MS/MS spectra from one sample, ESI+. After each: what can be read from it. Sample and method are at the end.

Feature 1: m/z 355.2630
pic 81.0700 / 7 C6H9+; pic 95.0855 / 6 C7H11+; pic 107.0855 / 7 C8H11+; pic 109.1012 / 6 C8H13+; pic 145.1011 / 66 C11H13+; pic 147.1169 / 9 C11H15+; pic 149.1325 / 25 C11H17+; pic 159.1169 / 7 C12H15+; pic 199.1481 / 11 C15H19+; pic 213.1637 / 9 C16H21+; pic 309.2571 / 100 C23H33+; pic 310.2605 / 12; pic 337.2522 / 11 C24H33O+; pic 355.2631 / 71 precursor
Identity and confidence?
The ion is C24H35O2+. Class: Steroids and steroid derivatives. Retention time: 5.4 min.

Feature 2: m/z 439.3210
pic 95.0856 / 53 C7H11+; pic 109.1013 / 37 C8H13+; pic 119.0856 / 40 C9H11+; pic 121.1010 / 49 C9H13+; pic 149.1324 / 49 C11H17+; pic 159.1171 / 53 C12H15+; pic 161.1324 / 40 C12H17+; pic 173.1324 / 48 C13H17+; pic 175.1478 / 48 C13H19+; pic 177.1637 / 51 C13H21+; pic 187.1483 / 37 C14H19+; pic 189.1634 / 69 C14H21+; pic 203.1796 / 57 C15H23+; pic 439.3194 / 100 precursor
Annotation?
The ion is C29H43O3+. Retention time: 6.3 min.

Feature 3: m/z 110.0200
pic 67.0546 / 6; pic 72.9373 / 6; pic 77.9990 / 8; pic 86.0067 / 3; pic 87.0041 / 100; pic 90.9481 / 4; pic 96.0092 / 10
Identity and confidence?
Unassigned. Retention time: 6.0 min.

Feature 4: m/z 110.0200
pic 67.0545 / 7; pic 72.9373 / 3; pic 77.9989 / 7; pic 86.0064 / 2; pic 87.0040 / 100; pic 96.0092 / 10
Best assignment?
No annotation. Retention time: 5.8 min.

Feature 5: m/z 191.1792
pic 69.0701 / 10 C5H9+; pic 81.0700 / 9 C6H9+; pic 83.0856 / 8 C6H11+; pic 93.0697 / 15 C7H9+; pic 95.0854 / 41 C7H11+; pic 97.1010 / 3 C7H13+; pic 107.0854 / 22 C8H11+; pic 109.1012 / 21 C8H13+; pic 121.1011 / 53 C9H13+; pic 135.1167 / 42 C10H15+; pic 146.0600 / 28; pic 149.1323 / 11 C11H17+; pic 163.1478 / 3 C12H19+; pic 191.1792 / 100 precursor
What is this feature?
The ion is C14H23+. Retention time: 5.6 min.

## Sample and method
Sample origin: Rattus
Mass spectrometer: Q Exactive
Preparation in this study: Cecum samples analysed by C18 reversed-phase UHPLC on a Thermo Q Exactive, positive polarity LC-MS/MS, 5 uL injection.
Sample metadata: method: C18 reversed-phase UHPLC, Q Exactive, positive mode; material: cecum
Data set: SEED - Rat Cecum
Accession: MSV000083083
